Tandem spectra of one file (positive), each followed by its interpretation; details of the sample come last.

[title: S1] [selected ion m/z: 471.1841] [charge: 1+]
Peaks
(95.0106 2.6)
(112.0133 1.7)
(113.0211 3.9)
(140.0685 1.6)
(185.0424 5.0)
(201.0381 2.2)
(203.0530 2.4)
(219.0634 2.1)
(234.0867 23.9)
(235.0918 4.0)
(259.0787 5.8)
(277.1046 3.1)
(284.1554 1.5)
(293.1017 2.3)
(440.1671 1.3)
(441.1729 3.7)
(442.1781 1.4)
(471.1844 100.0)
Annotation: Likely formula C20H32O11 ([M+Na]+, ion C20H32NaO11+). RT = 1.8 min.
Assigned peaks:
- 95.0106 C3H4NaO2+
- 113.0211 C3H6NaO3+
- 185.0424 C6H10NaO5+
- 201.0381 C6H10NaO6+
- 203.0530 C6H12NaO6+
- 219.0634 C10H12NaO4+
- 234.0867 C11H15NaO4+•
- 259.0787 C9H16NaO7+
- 277.1046 C13H18NaO5+
- 293.1017 C13H18NaO6+
- 441.1729 C19H30NaO10+ loss of CH2O
- 471.1844 C20H32NaO11+ (precursor)
Possible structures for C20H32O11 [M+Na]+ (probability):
- 0.19 COc1cc(CCCO)cc(OC)c1OC(CO)COC1OC(CO)C(O)C(O)C1O (in silico)
- 0.13 COc1cc(OC(CO)COC2OC(CO)C(O)C(O)C2O)c(OC)cc1CCCO
- 0.68 none of these

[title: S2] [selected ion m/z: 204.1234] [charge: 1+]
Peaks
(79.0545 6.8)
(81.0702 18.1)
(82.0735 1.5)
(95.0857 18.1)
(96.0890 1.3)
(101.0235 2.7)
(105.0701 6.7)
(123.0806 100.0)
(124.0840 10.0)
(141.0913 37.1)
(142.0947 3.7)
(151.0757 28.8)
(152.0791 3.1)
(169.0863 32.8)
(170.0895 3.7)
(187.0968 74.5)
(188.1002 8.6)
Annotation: Composition C9H18NO4+; not identified further. RT = 1.8 min.
Assigned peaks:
- 79.0545 C6H7+
- 81.0702 C6H9+
- 95.0857 C7H11+
- 105.0701 C8H9+ loss of CH9NO4
- 141.0913 C8H13O2+ loss of CH5NO2
- 151.0757 C9H11O2+ loss of 2 H2O + NH3
- 169.0863 C9H13O3+ loss of H2O + NH3
- 187.0968 C9H15O4+ loss of NH3

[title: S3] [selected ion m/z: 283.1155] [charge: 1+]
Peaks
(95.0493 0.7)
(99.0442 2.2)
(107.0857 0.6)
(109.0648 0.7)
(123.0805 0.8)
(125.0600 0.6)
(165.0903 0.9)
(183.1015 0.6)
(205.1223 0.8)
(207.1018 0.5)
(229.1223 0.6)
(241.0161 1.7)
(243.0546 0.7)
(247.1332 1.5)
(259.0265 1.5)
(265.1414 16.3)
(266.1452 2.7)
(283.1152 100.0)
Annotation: Not annotated. RT = 1.8 min

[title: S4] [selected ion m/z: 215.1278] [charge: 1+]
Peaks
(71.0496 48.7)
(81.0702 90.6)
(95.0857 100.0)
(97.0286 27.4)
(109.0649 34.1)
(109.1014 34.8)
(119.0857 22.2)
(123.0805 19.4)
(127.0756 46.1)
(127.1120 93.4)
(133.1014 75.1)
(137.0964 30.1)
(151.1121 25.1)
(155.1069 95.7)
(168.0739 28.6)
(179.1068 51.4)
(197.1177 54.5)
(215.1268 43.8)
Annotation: Composition C11H19O4+; not identified further. RT = 1.8 min.
Assigned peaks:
- 71.0496 C4H7O+
- 81.0702 C6H9+
- 95.0857 C7H11+
- 97.0286 C5H5O2+
- 109.0649 C7H9O+
- 109.1014 C8H13+
- 119.0857 C9H11+ loss of C2H8O4
- 127.0756 C7H11O2+ loss of C4H8O2
- 127.1120 C8H15O+ loss of C3H4O3
- 133.1014 C10H13+ loss of CH6O4
- 137.0964 C9H13O+ loss of C2H6O3
- 151.1121 C10H15O+ loss of CH2O2 + H2O
- 155.1069 C9H15O2+ loss of C2H4O2
- 179.1068 C11H15O2+ loss of 2 H2O
- 197.1177 C11H17O3+ loss of H2O
- 215.1268 C11H19O4+ (precursor)

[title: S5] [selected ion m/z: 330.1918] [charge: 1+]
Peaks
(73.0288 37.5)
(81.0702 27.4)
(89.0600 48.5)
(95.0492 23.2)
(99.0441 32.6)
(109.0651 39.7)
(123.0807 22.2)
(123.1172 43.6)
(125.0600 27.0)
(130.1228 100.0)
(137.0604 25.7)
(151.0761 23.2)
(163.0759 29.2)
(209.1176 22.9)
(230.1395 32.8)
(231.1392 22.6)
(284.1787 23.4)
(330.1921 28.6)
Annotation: Composition C16H28NO6+; not identified further. RT = 1.8 min.
Assigned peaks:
- 73.0288 C3H5O2+
- 81.0702 C6H9+
- 89.0600 C4H9O2+
- 95.0492 C6H7O+
- 99.0441 C5H7O2+
- 109.0651 C7H9O+
- 123.1172 C9H15+
- 125.0600 C7H9O2+
- 137.0604 C8H9O2+
- 151.0761 C9H11O2+
- 163.0759 C10H11O2+
- 209.1176 C12H17O3+
- 230.1395 C11H20NO4+
- 231.1392 C15H19O2+ loss of CH9NO4
- 330.1921 C16H28NO6+ (precursor)

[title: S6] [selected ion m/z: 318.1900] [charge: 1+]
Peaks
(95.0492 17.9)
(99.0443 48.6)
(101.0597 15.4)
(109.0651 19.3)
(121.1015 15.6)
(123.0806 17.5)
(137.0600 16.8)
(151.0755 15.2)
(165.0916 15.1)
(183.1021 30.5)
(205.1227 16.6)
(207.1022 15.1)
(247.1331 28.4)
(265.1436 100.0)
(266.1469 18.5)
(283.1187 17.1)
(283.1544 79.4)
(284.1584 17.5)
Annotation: Likely formula C15H24O6 ([M+NH4]+, ion C15H28NO6+). RT = 1.8 min.
Assigned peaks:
- 95.0492 C6H7O+
- 99.0443 C5H7O2+
- 101.0597 C5H9O2+
- 109.0651 C7H9O+
- 137.0600 C8H9O2+
- 151.0755 C9H11O2+
- 165.0916 C10H13O2+
- 183.1021 C10H15O3+
- 205.1227 C13H17O2+
- 207.1022 C12H15O3+
- 247.1331 C15H19O3+ loss of H9NO3
- 265.1436 C15H21O4+ loss of 2 H2O + NH3
- 283.1544 C15H23O5+ loss of H2O + NH3

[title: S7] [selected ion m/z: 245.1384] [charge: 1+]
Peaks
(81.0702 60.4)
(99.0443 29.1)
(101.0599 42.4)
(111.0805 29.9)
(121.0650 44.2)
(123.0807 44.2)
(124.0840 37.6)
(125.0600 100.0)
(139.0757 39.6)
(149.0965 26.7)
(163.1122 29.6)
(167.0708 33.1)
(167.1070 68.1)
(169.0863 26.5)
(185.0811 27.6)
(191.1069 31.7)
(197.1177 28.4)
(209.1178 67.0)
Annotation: Best ion formula, uncertain: C12H21O5+. RT = 1.8 min.
Assigned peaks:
- 81.0702 C6H9+
- 99.0443 C5H7O2+
- 101.0599 C5H9O2+
- 111.0805 C7H11O+
- 121.0650 C8H9O+
- 125.0600 C7H9O2+
- 139.0757 C8H11O2+
- 149.0965 C10H13O+ loss of C2H8O4
- 163.1122 C11H15O+ loss of CH6O4
- 167.0708 C9H11O3+ loss of C3H10O2
- 167.1070 C10H15O2+ loss of C2H6O3
- 169.0863 C9H13O3+ loss of C3H8O2
- 185.0811 C9H13O4+ loss of C3H8O
- 191.1069 C12H15O2+ loss of 3 H2O
- 197.1177 C11H17O3+ loss of CH4O2
- 209.1178 C12H17O3+ loss of 2 H2O

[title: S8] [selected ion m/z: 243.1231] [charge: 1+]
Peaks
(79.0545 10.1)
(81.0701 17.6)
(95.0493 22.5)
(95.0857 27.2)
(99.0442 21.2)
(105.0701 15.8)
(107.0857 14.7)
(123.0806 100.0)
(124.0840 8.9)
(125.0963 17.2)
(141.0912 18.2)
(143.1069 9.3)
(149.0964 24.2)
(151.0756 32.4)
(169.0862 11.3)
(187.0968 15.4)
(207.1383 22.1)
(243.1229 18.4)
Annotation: Composition C12H19O5+; not identified further. RT = 1.8 min.
Assigned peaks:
- 79.0545 C6H7+
- 81.0701 C6H9+
- 95.0493 C6H7O+
- 95.0857 C7H11+
- 99.0442 C5H7O2+
- 105.0701 C8H9+
- 107.0857 C8H11+
- 141.0912 C8H13O2+
- 143.1069 C8H15O2+
- 149.0964 C10H13O+ loss of C2H6O4
- 151.0756 C9H11O2+ loss of C3H8O3
- 169.0862 C9H13O3+ loss of C3H6O2
- 187.0968 C9H15O4+ loss of C3H4O
- 243.1229 C12H19O5+ (precursor)

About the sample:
Sample origin: Homo sapiens
Mass spectrometer: Q Exactive
Extract: ethanol-water (9:1)
Method: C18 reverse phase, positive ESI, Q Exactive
Material: arm skin swab
Time: day 1
Accession: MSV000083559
